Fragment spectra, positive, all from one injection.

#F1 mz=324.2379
75.0447	3
97.0653	23	C6H9O+
115.0756	100	C6H11O2+
117.0912	20	C6H13O2+
131.0704	13	C6H11O3+
132.0738	7
173.1171	5	C9H17O3+
175.1329	4	C9H19O3+
289.1425	5
307.1534	4
Interpretation: Ion C15H34NO6+, likely [M+NH4]+ of C15H30O6; structure open. Retention 5.5 min.

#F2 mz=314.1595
203.1067	100	C13H15O2+
205.1225	11	C13H17O2+
221.1171	11	C13H17O3+
233.1173	21	C14H17O3+
251.1278	17	C14H19O4+
261.1123	12	C15H17O4+
261.1485	14
279.1226	36	C15H19O5+
279.1586	17
297.1332	17	C15H21O6+
Interpretation: Ion C15H24NO6+, likely [M+NH4]+ of C15H20O6; structure open. Retention 5.7 min.

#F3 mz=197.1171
85.1017	8	C6H13+
107.0858	19	C8H11+
109.1015	32	C8H13+
111.0807	7	C7H11O+
125.0962	16	C8H13O+
137.0961	7	C9H13O+
139.0753	8	C8H11O2+
155.1066	100	C9H15O2+
179.1066	9	C11H15O2+
197.1171	37	precursor
Interpretation: Ion formula C11H17O3+; adduct and structure open. Retention 5.3 min.

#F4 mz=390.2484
102.0555	2
116.0709	100	C5H10NO2+
142.0863	2
144.1020	8	C7H14NO2+
174.0762	8	C7H12NO4+
202.1073	9	C9H16NO4+
330.2274	8	C17H32NO5+
332.1763	3
372.2383	2
390.2488	63	precursor
Interpretation: Ion formula probably C19H36NO7+. Class: Carboxylic acids and derivatives. Retention 5.5 min.

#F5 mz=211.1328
85.0289	92	C4H5O2+
95.0496	53	C6H7O+
99.0445	69	C5H7O2+
107.0859	50	C8H11+
109.0651	38	C7H9O+
133.1012	37	C10H13+
135.0805	87	C9H11O+
169.1223	100	C10H17O2+
193.1220	56	C12H17O2+
211.1324	93	precursor
Interpretation: Ion C12H19O3+, likely [M+H]+ of C12H18O3; structure open. Retention 5.6 min.

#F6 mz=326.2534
115.0757	8	C6H11O2+
117.0912	100	C6H13O2+
175.1329	29	C9H19O3+
193.1434	8	C9H21O4+
233.1742	6	C12H25O4+
245.1171	5
263.1279	5
291.1226	8
309.1330	7
309.2270	43	C15H33O6+
Interpretation: Ion C15H36NO6+, likely [M+NH4]+ of C15H32O6; structure open. Retention 5.4 min.

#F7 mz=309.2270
101.0601	12	C5H9O2+
111.0444	20	C6H7O2+
112.0478	13
115.0757	7	C6H11O2+
117.0913	100	C6H13O2+
129.0548	26	C6H9O3+
130.0581	19
147.0652	26	C6H11O4+
148.0685	17
175.1330	18	C9H19O3+
Interpretation: Ion C15H33O6+, likely [M+H]+ of C15H32O6; structure open. Retention 5.5 min.

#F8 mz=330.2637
96.0812	4	C6H10N+
114.0916	7	C6H12NO+
231.1379	3
249.1486	3
276.2321	2	C18H30NO+
277.1432	5
294.2426	27	C18H32NO2+
295.1540	5
312.2531	20	C18H34NO3+
330.2639	100	precursor
Interpretation: Ion C18H36NO4+, likely [M+H]+ of C18H35NO4; structure open. Retention 5.6 min.

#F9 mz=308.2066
83.0497	5	C5H7O+
101.0601	39	C5H9O2+
111.0443	51	C6H7O2+
129.0547	86	C6H9O3+
147.0651	100	C6H11O4+
201.1120	9
Interpretation: Ion formula C14H30NO6+; adduct and structure open. Class: Fatty Acyls. Retention 5.5 min.

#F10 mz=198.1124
84.0450	74	C4H6NO+
85.0290	9	C4H5O2+
86.0970	39	C5H12N+
96.0449	22	C5H6NO+
102.0553	10	C4H8NO2+
114.0553	36	C5H8NO2+
152.1067	54	C9H14NO+
170.1176	100	C9H16NO2+
180.1380	9
198.1117	35	precursor
Interpretation: Ion formula C10H16NO3+; adduct and structure open. Class: Carboxylic acids and derivatives. Retention 5.6 min.

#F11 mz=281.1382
175.1117	46	C12H15O+
189.1274	40	C13H17O+
203.1064	44	C13H15O2+
217.1223	100	C14H17O2+
222.1489	85
235.1323	58	C14H19O3+
245.1175	51	C15H17O3+
263.1281	95	C15H19O4+
264.1591	50
281.1371	78	precursor
Interpretation: Ion C15H21O5+, likely [M+H]+ of C15H20O5; structure open. Retention 5.4 min.

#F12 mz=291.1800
83.0497	9	C5H7O+
101.0600	58	C5H9O2+
111.0443	65	C6H7O2+
129.0546	95	C6H9O3+
147.0651	100	C6H11O4+
201.1119	6	C10H17O4+
Interpretation: Ion C14H27O6+, likely [M+H]+ of C14H26O6; structure open. Class: Fatty Acyls. Retention 5.5 min.

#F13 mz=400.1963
89.0602	77	C4H9O2+
117.0912	96	C6H13O2+
133.0860	100	C6H13O3+
151.0964	31	C6H15O4+
175.1329	37	C9H19O3+
301.1435	33	C18H21O4+
319.1539	37	C18H23O5+
347.1487	43	C19H23O6+
365.1593	55	C19H25O7+
383.2632	31
Interpretation: Ion C19H30NO8+, likely [M+NH4]+ of C19H26O8; structure open. Retention 5.3 min.

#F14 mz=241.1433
107.0858	100	C8H11+
119.0857	53	C9H11+
121.1013	57	C9H13+
123.0806	48	C8H11O+
125.0963	62	C8H13O+
159.1168	50	C12H15+
163.1117	79	C11H15O+
177.1274	61	C12H17O+
205.1222	95	C13H17O2+
223.1326	98	C13H19O3+
Interpretation: Ion C13H21O4+, likely [M+H]+ of C13H20O4; structure open. Retention 5.6 min.

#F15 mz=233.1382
83.0497	16	C5H7O+
105.0702	12	C8H9+
111.0443	78	C6H7O2+
115.0756	69	C6H11O2+
123.0806	44	C8H11O+
129.0547	45	C6H9O3+
143.0703	68	C7H11O3+
151.0753	100	C9H11O2+
161.0807	66	C7H13O4+
183.1015	15	C10H15O3+
Interpretation: Ion C11H21O5+, likely [M+H]+ of C11H20O5; structure open. Class: Hydroxy acids and derivatives. Retention 5.6 min.
Structure candidates for C11H20O5 [M+H]+, most likely first: 0.15 6-O-(4-hydroxybutyl) 1-O-methyl hexanedioate, COC(=O)CCCCC(=O)OCCCCO; 0.09 7-(4-hydroxybutoxy)-7-oxoheptanoic acid, O=C(O)CCCCCC(=O)OCCCCO; 0.04 7-(3-hydroxybutoxy)-7-oxoheptanoic acid, CC(O)CCOC(=O)CCCCCC(=O)O; 0.72 something else

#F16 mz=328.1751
112.0760	38
196.0969	59	C10H14NO3+
229.1224	26	C15H17O2+
247.1329	44	C15H19O3+
248.1645	26	C15H22NO2+
274.1437	59	C16H20NO3+
275.1280	54	C16H19O4+
293.1383	77	C16H21O5+
310.1655	100	C16H24NO5+
311.1490	46	C16H23O6+
Interpretation: Ion formula C16H26NO6+; adduct and structure open. Retention 5.3 min.

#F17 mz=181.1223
93.0703	36	C7H9+
95.0860	30	C7H11+
107.0859	73	C8H11+
109.0651	25	C7H9O+
121.1014	100	C9H13+
123.0806	89	C8H11O+
135.1169	49	C10H15+
145.1012	22	C11H13+
163.1117	77	C11H15O+
181.1221	88	precursor
Interpretation: Ion formula C11H17O2+; adduct and structure open. Retention 5.7 min.

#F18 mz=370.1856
103.0394	100	C4H7O3+
243.1378	14	C16H19O2+
271.1334	17	C17H19O3+
289.1438	29	C17H21O4+
299.1284	11	C18H19O4+
307.1544	16	C17H23O5+
317.1387	34	C18H21O5+
317.1752	13
335.1494	43	C18H23O6+
353.1601	22	C18H25O7+
Interpretation: Ion C18H28NO7+, likely [M+NH4]+ of C18H24O7; structure open. Retention 5.3 min.

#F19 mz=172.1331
81.0704	6	C6H9+
83.0861	5	C6H11+
91.0547	4
93.0703	3
95.0860	7	C7H11+
109.1015	100	C8H13+
111.0807	4	C7H11O+
119.0857	8	C9H11+
137.0961	6	C9H13O+
155.1066	17	C9H15O2+
Interpretation: Ion C9H18NO2+, likely [M+NH4]+ of C9H14O2; structure open. Retention 5.8 min.

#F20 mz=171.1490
83.0861	15	C6H11+
89.0714	83	C3H9N2O+
100.1125	5	C6H14N+
171.1491	100	precursor
Interpretation: Ion C9H19N2O+, likely [M+H]+ of C9H18N2O; structure open. Retention 5.6 min.
Structure candidates for C9H18N2O [M+H]+, most likely first: 0.08 2-amino-N-cyclohexylpropanamide, CC(N)C(=O)NC1CCCCC1; 0.04 2-(methylamino)-N-(1-methylcyclopentyl)acetamide, CNCC(=O)NC1(C)CCCC1; 0.04 1-Cyclohexyl-3-ethylurea, CCNC(=O)NC1CCCCC1; 0.84 something else

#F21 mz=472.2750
87.0446	11	C4H7O2+
89.0602	25	C4H9O2+
103.0394	55	C4H7O3+
103.0758	19	C5H11O2+
117.0549	99	C5H9O3+
131.0704	100	C6H11O3+
133.0860	16	C6H13O3+
163.0965	8	C7H15O4+
419.1651	9
437.1792	9
Interpretation: Ion C20H42NO11+, likely [M+NH4]+ of C20H38O11; structure open. Retention 5.7 min.
Structure candidates for C20H38O11 [M+NH4]+, most likely first: 0.16 CCOC(=O)CCOCCOCCOCCOCCOCCOCCOCC(=O)OC; 0.16 COC(=O)CCOCCOCCOCCOCCOCCOCCOCCC(=O)OC; 0.09 CCOC(=O)COCCOCCOCCOCCOCCOCCOCC(=O)OCC; 0.59 something else

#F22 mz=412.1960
131.0705	26	C6H11O3+
285.1488	31	C18H21O3+
303.1594	27	C18H23O4+
313.1436	42	C19H21O4+
331.1544	69	C19H23O5+
341.1386	27	C20H21O5+
349.1654	37	C19H25O6+
359.1491	65	C20H23O6+
377.1598	100	C20H25O7+
395.1721	53
Interpretation: Ion C20H30NO8+, likely [M+NH4]+ of C20H26O8; structure open. Retention 5.3 min.

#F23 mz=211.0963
95.0496	11	C6H7O+
99.0445	8	C5H7O2+
105.0338	66	C7H5O+
105.0702	8	C8H9+
107.0858	17	C8H11+
133.1012	5	C10H13+
135.1168	5
149.0597	100	C9H9O2+
175.1481	7
193.1586	4
Interpretation: Ion formula C11H15O4+; adduct and structure open. Class: Benzene and substituted derivatives. Retention 5.7 min.

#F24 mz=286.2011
121.1014	6	C9H13+
139.1117	24	C9H15O+
157.0495	28	C7H9O4+
205.1223	5	C13H17O2+
223.1326	4	C13H19O3+
227.1277	100	C12H19O4+
233.1173	4
251.1277	8
269.1385	4
286.2014	29	precursor
Interpretation: Ion formula C15H28NO4+; adduct and structure open. Retention 5.8 min.

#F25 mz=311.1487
109.0651	35	C7H9O+
127.0756	53	C7H11O2+
139.0753	45	C8H11O2+
205.1223	38	C13H17O2+
233.1171	100	C14H17O3+
247.1329	73	C15H19O3+
265.1432	41
275.1279	60	C16H19O4+
293.1383	67	C16H21O5+
311.1469	38	precursor
Interpretation: Level 3: related to the [M+H]+ ion of Verrucarol, CC1=CC2OC3CC(O)C(C)(C2(CO)CC1)C31CO1, with +CO2 (+43.9898 Da). Ion C16H23O6+, neutral C16H22O6. Treat the relationship as a lead only. Retention 5.7 min.

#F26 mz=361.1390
178.0862	9	C10H12NO2+
227.1187	15	C14H15N2O+
251.0754	16
255.1130	45	C15H15N2O2+
273.1233	100	C15H17N2O3+
283.1077	41	C16H15N2O3+
301.1180	49	C16H17N2O4+
315.1329	11
333.1441	18	C17H21N2O5+
343.1287	9	C18H19N2O5+
Interpretation: Ion C18H21N2O6+, likely [M+H]+ of C18H20N2O6; structure open. Retention 5.4 min.
Structure candidates for C18H20N2O6 [M+H]+, most likely first: 0.09 CC1=C(CCC(=O)O)C(=Cc2[nH]c(C=O)c(C)c2CCC(=O)O)NC1=O (in silico); 0.03 Cc1c(-c2[nH]c(C=O)c(CCC(=O)O)c2C)[nH]c(C=O)c1CCC(=O)O (in silico); 0.03 Cc1c(C=O)[nH]c(-c2[nH]c(C=O)c(C)c2CCC(=O)O)c1CCC(=O)O (in silico); 0.85 something else

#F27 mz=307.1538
119.0857	29	C9H11+
159.1169	27	C12H15+
201.1273	28	C14H17O+
229.1217	27	C15H17O2+
243.1376	48	C16H19O2+
261.1488	36	C16H21O3+
271.1330	34	C17H19O3+
289.1445	59	C17H21O4+
289.1801	32
307.1533	100	precursor
Interpretation: Ion formula C17H23O5+; adduct and structure open. Retention 5.8 min.

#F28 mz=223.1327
91.0547	45	C7H7+
103.0394	27	C4H7O3+
107.0859	51	C8H11+
119.0494	64	C8H7O+
119.0858	80	C9H11+
121.0650	59	C8H9O+
147.0804	100	C10H11O+
163.1118	31	C11H15O+
205.1222	41	C13H17O2+
223.1320	49	precursor
Interpretation: Ion formula C13H19O3+; adduct and structure open. Retention 5.7 min.

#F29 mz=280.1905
143.1066	1
208.1695	20	C13H22NO+
209.1045	3	C11H15NO3+•
234.1488	1
236.1644	13	C14H22NO2+
245.1167	1
262.1451	1
263.1276	1
280.1905	100	precursor
Interpretation: Ion formula C16H26NO3+; adduct and structure open. Retention 5.7 min.

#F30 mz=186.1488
91.0547	33	C7H7+
93.0703	29	C7H9+
95.0860	92	C7H11+
109.1014	89	C8H13+
119.0857	59	C9H11+
134.0964	18
136.1121	10	C9H14N+
137.0961	100	C9H13O+
154.1225	34	C9H16NO+
186.1488	93	precursor
Interpretation: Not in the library, but it fragments like gabapentin (NCC1(CC(=O)O)CCCCC1) offset by +14.0157 = +CH2. Likely C10H19NO2, observed as [M+H]+. Likely change: one more CH2 (methylated form or homolog). The formula is firmer than the structure. Retention 5.8 min.

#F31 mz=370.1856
103.0757	49	C5H11O2+
243.1378	36	C16H19O2+
271.1329	40	C17H19O3+
289.1433	79	C17H21O4+
307.1538	39	C17H23O5+
317.1384	67	C18H21O5+
317.1746	36
335.1487	100	C18H23O6+
335.1854	26
353.1591	53	C18H25O7+
Interpretation: Ion C18H28NO7+, likely [M+NH4]+ of C18H24O7; structure open. Retention 5.8 min.

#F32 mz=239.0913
87.0446	36	C4H7O2+
103.0394	53	C4H7O3+
133.1012	19	C10H13+
137.0598	100	C8H9O2+
161.0961	15	C11H13O+
163.0754	17	C10H11O2+
175.1118	21
179.1066	18
193.1223	32
221.1172	31
Interpretation: Ion C12H15O5+, likely [M+H]+ of C12H14O5; structure open. Retention 5.6 min.

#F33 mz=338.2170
97.0652	7	C6H9O+
103.0757	12	C5H11O2+
115.0756	33	C6H11O2+
117.0912	4
131.0704	100	C6H11O3+
132.0737	4
191.1278	3
303.1224	3
303.1586	4
321.1695	3
Interpretation: Ion C15H32NO7+, likely [M+NH4]+ of C15H28O7; structure open. Retention 5.6 min.

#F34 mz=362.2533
76.0399	91	C2H6NO2+
81.0705	64	C6H9+
95.0860	86	C7H11+
109.1015	73	C8H13+
121.1014	35	C9H13+
233.1899	52	C16H25O+
251.2005	100	C16H27O2+
274.1265	55
308.2218	42	C18H30NO3+
326.2327	63	C18H32NO4+
Interpretation: Ion C18H36NO6+, likely [M+H]+ of C18H35NO6; structure open. Class: Carboxylic acids and derivatives. Retention 5.4 min.
Structure candidates for C18H35NO6 [M+H]+, most likely first: 0.16 O=C(O)CNC(=O)CCCCCCCC(O)C(O)CCCCCCO (in silico); 0.84 something else

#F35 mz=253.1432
107.0859	43	C8H11+
147.1168	53	C11H15+
151.0754	43	C9H11O2+
175.1118	50	C12H15O+
189.1274	65	C13H17O+
193.1223	51	C12H17O2+
207.1377	63	C13H19O2+
217.1223	62	C14H17O2+
235.1327	100	C14H19O3+
253.1440	76	precursor
Interpretation: Ion formula C14H21O4+; adduct and structure open. Retention 5.8 min.

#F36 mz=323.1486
109.1015	75	C8H13+
113.0601	65	C6H9O2+
117.0549	86	C5H9O3+
131.0704	100	C6H11O3+
171.1017	70	C9H15O3+
217.1220	45	C14H17O2+
259.1334	65	C16H19O3+
305.1407	61
305.1760	45
323.1479	100	precursor
Interpretation: Ion formula C17H23O6+; adduct and structure open. Retention 5.4 min.

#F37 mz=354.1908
175.1118	16	C12H15O+
255.1379	24	C17H19O2+
259.1333	19	C16H19O3+
273.1488	31	C17H21O3+
275.1639	22	C17H23O3+
283.1333	16	C18H19O3+
301.1437	40	C18H21O4+
319.1176	19
319.1545	54	C18H23O5+
337.1644	100	C18H25O6+
Interpretation: Ion C18H28NO6+, likely [M+NH4]+ of C18H24O6; structure open. Retention 5.3 min.

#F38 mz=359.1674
215.1252	19	C9H20NaO4+
287.1462	85	C12H24NaO6+
359.1673	100	precursor
Interpretation: Ion C15H28NaO8+, likely [M+Na]+ of C15H28O8; structure open. Class: Carboxylic acids and derivatives. Retention 5.6 min.
Structure candidates for C15H28O8 [M+Na]+, most likely first: 0.12 C=COCCOCCOCCOCCOCCOCCC(=O)O; 0.88 something else

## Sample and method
Source given for the study: environmental samples
MS platform: Q Exactive
Sample: method: C18 reverse phase, Q Exactive; material: seawater dissolved organic matter; setting: nearshore; extract: solid phase extraction (PPL), methanol elution; depth (m): 11
Data set: DOM samples from Aruba 2019
